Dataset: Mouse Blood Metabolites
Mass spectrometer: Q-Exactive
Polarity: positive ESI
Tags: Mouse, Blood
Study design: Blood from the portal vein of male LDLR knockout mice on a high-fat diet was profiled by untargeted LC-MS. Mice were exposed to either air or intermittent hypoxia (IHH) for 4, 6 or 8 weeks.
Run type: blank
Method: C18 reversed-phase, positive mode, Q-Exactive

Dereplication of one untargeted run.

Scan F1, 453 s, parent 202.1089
	(161.082, 100) C8H9N4+ (loss of C2H3N)
	(202.109, 21) C10H12N5+ (precursor)
	(120.056, 16) C6H6N3+ (loss of C4H6N2)
	(179.093, 11)
	(162.087, 9)
	(93.045, 6) C5H5N2+
	(134.072, 5) C7H8N3+ (loss of C3H4N2)
	(79.029, 4) C4H3N2+
	(121.064, 4)
-> Ion formula C10H12N5+; adduct and structure open.

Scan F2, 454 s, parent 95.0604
	(95.060, 100) C5H7N2+ (precursor)
	(54.034, 45) C3H4N+ (loss of C2H3N)
	(68.050, 18) C4H6N+ (loss of HCN)
	(81.045, 7) C4H5N2+ (loss of CH2)
	(55.030, 5) C2H3N2+ (loss of C3H4)
	(55.042, 4)
	(56.050, 3) C3H6N+ (loss of C2HN)
	(67.029, 3) C3H3N2+ (loss of C2H4)
	(69.045, 3) C3H5N2+ (loss of C2H2)
	(93.045, 2)
-> Ion formula C5H7N2+; adduct and structure open.

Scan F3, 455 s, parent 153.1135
	(112.087, 100) C5H10N3+ (loss of C2H3N)
	(111.079, 56)
	(111.092, 46) C6H11N2+ (loss of CH2N2)
	(153.113, 36) C7H13N4+ (precursor)
	(136.087, 29) C7H10N3+ (loss of NH3)
	(110.071, 28) C5H8N3+ (loss of C2H5N)
	(95.060, 24) C5H7N2+ (loss of C2H6N2)
	(70.065, 18) C4H8N+ (loss of C3H5N3)
	(85.076, 14) C4H9N2+ (loss of C3H4N2)
	(71.061, 13) C3H7N2+ (loss of C4H6N2)
-> Ion formula C7H13N4+; adduct and structure open.

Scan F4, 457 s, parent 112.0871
	(112.087, 100) C5H10N3+ (precursor)
	(70.065, 33) C4H8N+ (loss of CH2N2)
	(83.060, 20) C4H7N2+ (loss of CH3N)
	(96.081, 17)
	(70.053, 13)
	(71.061, 13) C3H7N2+ (loss of C2H3N)
	(95.060, 8) C5H7N2+ (loss of NH3)
	(85.076, 8) C4H9N2+ (loss of HCN)
	(71.037, 8)
	(54.034, 6) C3H4N+ (loss of C2H6N2)
-> Ion formula C5H10N3+; adduct and structure open.

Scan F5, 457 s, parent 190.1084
	(149.082, 100) C7H9N4+ (loss of C2H3N)
	(67.029, 39) C3H3N2+
	(167.007, 27)
	(80.050, 24) C5H6N+
	(148.087, 24) C8H10N3+ (loss of CH2N2)
	(124.087, 18) C6H10N3+ (loss of C3H2N2)
	(107.060, 17) C6H7N2+ (loss of C3H5N3)
	(190.108, 16) C9H12N5+ (precursor)
	(108.056, 16) C5H6N3+ (loss of C4H6N2)
	(148.996, 11)
-> Ion formula C9H12N5+; adduct and structure open.

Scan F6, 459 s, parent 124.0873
	(124.087, 100) C6H10N3+ (precursor)
	(82.053, 86)
	(83.060, 41) C4H7N2+ (loss of C2H3N)
	(81.045, 35) C4H5N2+ (loss of C2H5N)
	(83.056, 10)
	(56.050, 9) C3H6N+ (loss of C3H4N2)
	(107.060, 9) C6H7N2+ (loss of NH3)
	(97.076, 8) C5H9N2+ (loss of HCN)
	(54.034, 6) C3H4N+ (loss of C3H6N2)
	(84.056, 5) C3H6N3+ (loss of C3H4)
-> Ion formula C6H10N3+; adduct and structure open.

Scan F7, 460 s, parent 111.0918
	(111.092, 100) C6H11N2+ (precursor)
	(70.065, 40) C4H8N+ (loss of C2H3N)
	(70.053, 18)
	(69.045, 16) C3H5N2+ (loss of C3H6)
	(71.061, 13) C3H7N2+ (loss of C3H4)
	(95.060, 12) C5H7N2+ (loss of CH4)
	(68.050, 11) C4H6N+ (loss of C2H5N)
	(83.060, 11) C4H7N2+ (loss of C2H4)
	(85.076, 10) C4H9N2+ (loss of C2H2)
	(71.037, 9)
-> Ion formula C6H11N2+; adduct and structure open.

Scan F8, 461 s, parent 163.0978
	(122.071, 100) C6H8N3+ (loss of C2H3N)
	(163.098, 76) C8H11N4+ (precursor)
	(81.045, 60) C4H5N2+ (loss of C4H6N2)
	(54.034, 59) C3H4N+
	(82.053, 52)
	(123.079, 45) C6H9N3+•
	(136.087, 30) C7H10N3+ (loss of HCN)
	(83.060, 19) C4H7N2+ (loss of C4H4N2)
	(140.082, 15)
	(95.060, 12) C5H7N2+ (loss of C3H4N2)
-> Ion formula C8H11N4+; adduct and structure open.

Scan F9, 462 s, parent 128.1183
	(111.092, 100) C6H11N2+ (loss of NH3)
	(70.065, 27) C4H8N+ (loss of C2H6N2)
	(128.118, 13) C6H14N3+ (precursor)
	(59.061, 10) C2H7N2+ (loss of C4H7N)
	(85.076, 10) C4H9N2+ (loss of C2H5N)
	(112.095, 8)
	(60.045, 6)
	(83.060, 4) C4H7N2+ (loss of C2H7N)
-> Ion formula C6H14N3+; adduct and structure open.
Possible structures for C6H13N3 [M+H]+ (probability): 2-(2-methyl-4,5-dihydroimidazol-1-yl)ethanamine, CC1=NCCN1CCN: 0.10; other: 0.90

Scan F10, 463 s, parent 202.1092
	(161.082, 100) C8H9N4+ (loss of C2H3N)
	(202.109, 21) C10H12N5+ (precursor)
	(120.056, 16) C6H6N3+ (loss of C4H6N2)
	(179.093, 11)
	(162.086, 10)
	(93.045, 6) C5H5N2+
	(134.072, 5) C7H8N3+ (loss of C3H4N2)
	(121.064, 5)
	(79.029, 4) C4H3N2+
-> Ion formula C10H12N5+; adduct and structure open.

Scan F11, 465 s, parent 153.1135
	(112.087, 100) C5H10N3+ (loss of C2H3N)
	(153.113, 54) C7H13N4+ (precursor)
	(111.092, 45) C6H11N2+ (loss of CH2N2)
	(110.071, 34) C5H8N3+ (loss of C2H5N)
	(111.080, 31)
	(70.065, 25) C4H8N+ (loss of C3H5N3)
	(136.087, 24) C7H10N3+ (loss of NH3)
	(95.060, 20) C5H7N2+ (loss of C2H6N2)
	(85.076, 17) C4H9N2+ (loss of C3H4N2)
	(89.002, 13)
-> Ion formula C7H13N4+; adduct and structure open.

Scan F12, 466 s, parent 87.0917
	(87.092, 100) C4H11N2+ (precursor)
	(70.065, 55) C4H8N+ (loss of NH3)
	(59.061, 10) C2H7N2+ (loss of C2H4)
	(74.998, 9)
	(70.942, 5)
	(58.066, 5) C3H8N+ (loss of CH3N)
	(71.940, 5)
	(60.045, 4)
	(84.003, 4)
	(71.069, 2)
-> Ion formula C4H11N2+; adduct and structure open. This ion alone may not settle the call.

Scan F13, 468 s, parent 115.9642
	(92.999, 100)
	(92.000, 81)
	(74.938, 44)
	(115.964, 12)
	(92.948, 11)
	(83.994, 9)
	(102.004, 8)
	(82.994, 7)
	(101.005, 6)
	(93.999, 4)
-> Unknown.

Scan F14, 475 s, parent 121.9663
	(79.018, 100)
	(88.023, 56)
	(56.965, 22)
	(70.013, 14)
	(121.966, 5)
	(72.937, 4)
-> Unassigned.

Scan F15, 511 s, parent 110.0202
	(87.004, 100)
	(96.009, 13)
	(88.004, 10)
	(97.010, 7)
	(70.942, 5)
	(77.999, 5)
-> Unassigned.

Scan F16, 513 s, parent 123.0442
	(95.049, 100) C6H7O+ (loss of CO)
	(123.046, 57)
	(55.935, 24)
	(96.045, 15)
	(80.050, 15)
	(79.054, 15) C6H7+ (loss of CO2)
	(83.061, 13)
	(79.018, 12) C5H3O+ (loss of C2H4O)
	(64.928, 12)
	(88.024, 10)
-> Likely formula C7H6O2 ([M+H]+, ion C7H7O2+).

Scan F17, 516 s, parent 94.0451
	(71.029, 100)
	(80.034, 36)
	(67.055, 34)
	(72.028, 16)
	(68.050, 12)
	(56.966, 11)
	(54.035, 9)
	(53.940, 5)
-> Not annotated.

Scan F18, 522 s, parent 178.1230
	(178.123, 100) C11H16NO+ (precursor)
	(119.049, 43) C8H7O+ (loss of C3H9N)
	(58.066, 19) C3H8N+
	(91.054, 11) C7H7+ (loss of C4H9NO)
	(131.975, 11)
	(155.975, 8)
	(172.955, 5)
	(149.985, 5)
	(120.054, 4)
	(88.022, 3)
-> Ion formula C11H16NO+; adduct and structure open.
Possible structures for C11H16NO [M]+ (probability): (2-formylphenyl)methyl-trimethylazanium, C[N+](C)(C)Cc1ccccc1C=O: 0.30; (3-formylphenyl)methyl-trimethylazanium, C[N+](C)(C)Cc1cccc(C=O)c1: 0.27; trimethyl(phenacyl)azanium, C[N+](C)(C)CC(=O)c1ccccc1: 0.10; (4-formylphenyl)methyl-trimethylazanium, C[N+](C)(C)Cc1ccc(C=O)cc1: 0.08; other: 0.25

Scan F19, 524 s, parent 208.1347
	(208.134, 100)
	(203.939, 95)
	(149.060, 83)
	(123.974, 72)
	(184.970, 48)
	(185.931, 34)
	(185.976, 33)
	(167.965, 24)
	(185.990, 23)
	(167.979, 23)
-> Not annotated.

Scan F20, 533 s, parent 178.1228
	(178.123, 100) C11H16NO+ (precursor)
	(119.049, 43) C8H7O+ (loss of C3H9N)
	(58.066, 19) C3H8N+
	(131.974, 13)
	(155.975, 11)
	(91.054, 10) C7H7+ (loss of C4H9NO)
	(172.952, 9)
	(149.985, 6)
	(174.985, 5)
	(120.052, 4)
-> Ion formula C11H16NO+; adduct and structure open.
Possible structures for C11H16NO [M]+ (probability): (2-formylphenyl)methyl-trimethylazanium, C[N+](C)(C)Cc1ccccc1C=O: 0.30; (3-formylphenyl)methyl-trimethylazanium, C[N+](C)(C)Cc1cccc(C=O)c1: 0.27; trimethyl(phenacyl)azanium, C[N+](C)(C)CC(=O)c1ccccc1: 0.10; (4-formylphenyl)methyl-trimethylazanium, C[N+](C)(C)Cc1ccc(C=O)cc1: 0.08; other: 0.25
